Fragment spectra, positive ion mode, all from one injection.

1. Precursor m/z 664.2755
major (above 30% of base peak) at m/z 272.055 [C14H10NO5+] / 151.075 [C9H11O2+] / 123.081 [C8H11O+] / 109.065 [C7H9O+] / 107.086 [C8H11+] / 95.086 [C7H11+].
moderate (5-30%) at m/z 179.106 [C11H15O2+] / 163.112 [C11H15O+] / 95.050 [C6H7O+] / 93.070 [C7H9+].
Result: The ion is C36H42NO11+. Retention 705 s.

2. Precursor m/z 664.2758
major (above 30% of base peak) at m/z 272.056 [C14H10NO5+] / 163.112 [C11H15O+] / 151.075 [C9H11O2+] / 123.081 [C8H11O+] / 107.086 [C8H11+] / 95.086 [C7H11+].
moderate (5-30%) at m/z 179.107 [C11H15O2+] / 135.080 [C9H11O+] / 109.065 [C7H9O+] / 93.070 [C7H9+].
Result: The ion is C36H42NO11+. Retention 730 s.

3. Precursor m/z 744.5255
major (above 30% of base peak) at m/z 149.096 [C10H13O+] / 125.096 [C8H13O+] / 74.097.
moderate (5-30%) at m/z 461.325 / 443.318 / 319.227 [C20H31O3+] / 279.196 [C17H27O3+] / 261.185 [C17H25O2+] / 167.107 [C10H15O2+] / 107.086 [C8H11+].
Result: The ion is C40H74NO11+. Retention 687 s.

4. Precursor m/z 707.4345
major (above 30% of base peak) at m/z 707.433 [C37H64NaO11+ (precursor)] / 689.423 [C37H62NaO10+ (H2O lost)].
moderate (5-30%) at m/z 595.397 / 515.337 / 493.314 [C26H46NaO7+] / 475.303 [C26H44NaO6+].
minor (below 5%) at m/z 675.409 [C36H60NaO10+ (CH4O lost)] / 671.413 / 613.407 [C35H58NaO7+ (C2H6O4 lost)] / 457.291.
Result: Likely formula C37H64O11 ([M+Na]+, ion C37H64NaO11+). Retention 702 s.
Possible structures for C37H64O11 [M+Na]+ (probability): CCC1(C2CCC(CC)(C3OC(C4OC(O)(CO)C(C)CC4C)CC3C)O2)CCC2(CC(O)C(C)C(C(C)C(OC)C(C)C(=O)O)O2)O1, p=13%; CCC(C(=O)O)C(OC)C(C)C1OC2(CCC(C)(C3CCC(CC)(C4OC(C5OC(O)(CO)C(C)CC5C)CC4C)O3)O2)CC(O)C1C, p=8%; CCC1(C2OC(C3OC(O)(CO)C(C)CC3C)CC2C)CCC(C2(C)CCC3(CC(OC)C(C)C(C(C)C(OC)C(C)C(=O)O)O3)O2)O1, p=4%; something else, p=75%

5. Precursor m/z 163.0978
major (above 30% of base peak) at m/z 163.098 [C8H11N4+ (precursor)] / 136.087 [C7H10N3+ (HCN lost)] / 122.072 [C6H8N3+ (C2H3N lost)] / 81.045 [C4H5N2+ (C4H6N2 lost)] / 54.034 [C3H4N+].
moderate (5-30%) at m/z 140.081 / 123.079 / 95.061 [C5H7N2+ (C3H4N2 lost)] / 82.053.
minor (below 5%) at m/z 142.173.
Result: The ion is C8H11N4+. Retention 700 s.

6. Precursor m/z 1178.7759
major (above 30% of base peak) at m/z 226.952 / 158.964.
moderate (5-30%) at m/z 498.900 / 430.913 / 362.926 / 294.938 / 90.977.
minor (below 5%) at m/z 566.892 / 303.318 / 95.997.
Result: No confident match or formula. Retention 730 s.

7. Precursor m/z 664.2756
major (above 30% of base peak) at m/z 496.270 [C29H38NO6+] / 272.055 [C14H10NO5+] / 163.112 [C11H15O+] / 151.075 [C9H11O2+] / 123.081 [C8H11O+] / 107.086 [C8H11+] / 95.086 [C7H11+].
moderate (5-30%) at m/z 179.107 [C11H15O2+] / 109.065 [C7H9O+] / 93.070 [C7H9+].
Result: The ion is C36H42NO11+. Retention 719 s.

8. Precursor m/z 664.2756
major (above 30% of base peak) at m/z 272.056 [C14H10NO5+] / 163.112 [C11H15O+] / 151.075 [C9H11O2+] / 123.081 [C8H11O+] / 107.086 [C8H11+] / 95.086 [C7H11+].
moderate (5-30%) at m/z 161.095 [C11H13O+] / 135.080 [C9H11O+] / 109.065 [C7H9O+] / 93.070 [C7H9+].
Result: The ion is C36H42NO11+. Retention 724 s.

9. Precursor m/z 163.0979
major (above 30% of base peak) at m/z 163.098 [C8H11N4+ (precursor)] / 136.087 [C7H10N3+ (HCN lost)] / 122.072 [C6H8N3+ (C2H3N lost)] / 81.045 [C4H5N2+ (C4H6N2 lost)] / 54.035 [C3H4N+].
moderate (5-30%) at m/z 140.082 / 123.079 / 95.061 [C5H7N2+ (C3H4N2 lost)] / 82.053.
minor (below 5%) at m/z 68.050.
Result: The ion is C8H11N4+. Retention 673 s.

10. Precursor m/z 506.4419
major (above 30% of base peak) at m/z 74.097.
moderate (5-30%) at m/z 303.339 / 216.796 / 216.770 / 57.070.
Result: Not annotated. Retention 674 s.

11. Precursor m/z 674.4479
major (above 30% of base peak) at m/z 265.180 [C16H25O3+] / 149.096 [C10H13O+] / 125.096 [C8H13O+] / 107.086 [C8H11+] / 74.097.
moderate (5-30%) at m/z 447.311 / 429.297 / 407.277 / 247.169 [C16H23O2+] / 167.107 [C10H15O2+].
Result: The ion is C35H64NO11+. Likely class: Fatty Acyls. Retention 673 s.

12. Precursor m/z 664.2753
major (above 30% of base peak) at m/z 272.055 [C14H10NO5+] / 163.112 [C11H15O+] / 151.075 [C9H11O2+] / 123.081 [C8H11O+] / 107.086 [C8H11+] / 95.086 [C7H11+].
moderate (5-30%) at m/z 179.107 [C11H15O2+] / 135.081 [C9H11O+] / 109.065 [C7H9O+] / 93.070 [C7H9+].
Result: The ion is C36H42NO11+. Retention 699 s.

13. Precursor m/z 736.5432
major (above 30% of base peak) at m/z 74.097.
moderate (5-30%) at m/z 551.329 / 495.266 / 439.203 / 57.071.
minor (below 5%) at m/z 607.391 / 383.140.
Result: Unknown. Retention 718 s.

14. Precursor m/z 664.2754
major (above 30% of base peak) at m/z 272.055 [C14H10NO5+] / 151.075 [C9H11O2+] / 123.081 [C8H11O+] / 107.086 [C8H11+] / 95.086 [C7H11+].
moderate (5-30%) at m/z 179.106 [C11H15O2+] / 163.112 [C11H15O+] / 111.081 [C7H11O+] / 109.065 [C7H9O+] / 93.070 [C7H9+].
Result: The ion is C36H42NO11+. Retention 711 s.

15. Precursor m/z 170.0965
major (above 30% of base peak) at m/z 170.097 [C12H12N+ (precursor)].
moderate (5-30%) at m/z 114.128 / 93.058 [C6H7N+•] / 92.050 [C6H6N+ (C6H6 lost)].
Result: The ion is C12H12N+. Likely class: Benzene and substituted derivatives. Retention 726 s.

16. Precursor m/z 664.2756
major (above 30% of base peak) at m/z 272.055 [C14H10NO5+] / 163.112 [C11H15O+] / 151.075 [C9H11O2+] / 123.081 [C8H11O+] / 107.086 [C8H11+] / 95.086 [C7H11+].
moderate (5-30%) at m/z 179.107 [C11H15O2+] / 135.081 [C9H11O+] / 109.065 [C7H9O+] / 93.070 [C7H9+].
Result: The ion is C36H42NO11+. Retention 680 s.

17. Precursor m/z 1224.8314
major (above 30% of base peak) at m/z 1224.830 [C62H111N11NaO12+ (precursor)].
moderate (5-30%) at m/z 1206.822 [C62H109N11NaO11+ (H2O lost)] / 1196.841 / 1112.743 / 1084.744 [C60H96N10O8+•].
minor (below 5%) at m/z 858.562 / 832.559 / 646.425 / 575.391 / 136.088 [C7H10N3+].
Result: Likely formula C62H111N11O12 ([M+Na]+, ion C62H111N11NaO12+). Retention 674 s.

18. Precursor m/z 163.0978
major (above 30% of base peak) at m/z 163.098 [C8H11N4+ (precursor)] / 136.087 [C7H10N3+ (HCN lost)] / 122.071 [C6H8N3+ (C2H3N lost)] / 81.045 [C4H5N2+ (C4H6N2 lost)] / 54.035 [C3H4N+].
moderate (5-30%) at m/z 140.082 / 123.079 / 95.061 [C5H7N2+ (C3H4N2 lost)] / 82.053.
minor (below 5%) at m/z 149.045.
Result: The ion is C8H11N4+. Retention 687 s.

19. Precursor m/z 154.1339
major (above 30% of base peak) at m/z 98.072 [C4H8N3+ (C4H8 lost)] / 57.045 [C2H5N2+ (C6H11N lost)].
moderate (5-30%) at m/z 154.134 [C8H16N3+ (precursor)] / 122.072 / 98.097 [C6H12N+ (C2H4N2 lost)] / 81.045 [C4H5N2+ (C4H11N lost)] / 57.071 [C4H9+ (C4H7N3 lost)].
minor (below 5%) at m/z 113.071 / 112.087 [C5H10N3+ (C3H6 lost)] / 95.061 [C5H7N2+ (C3H9N lost)].
Result: Likely formula C8H15N3 ([M+H]+, ion C8H16N3+). Retention 679 s.

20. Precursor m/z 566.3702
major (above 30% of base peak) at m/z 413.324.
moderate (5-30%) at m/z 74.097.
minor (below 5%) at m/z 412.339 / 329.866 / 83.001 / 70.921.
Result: No confident match or formula. Retention 682 s.

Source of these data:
MS platform: Q Exactive HF
Preparation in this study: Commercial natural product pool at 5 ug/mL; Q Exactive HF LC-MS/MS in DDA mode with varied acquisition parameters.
Sample: material: commercial natural products pool; dose: 5 ug/mL; method: DDA, Top 7
Study: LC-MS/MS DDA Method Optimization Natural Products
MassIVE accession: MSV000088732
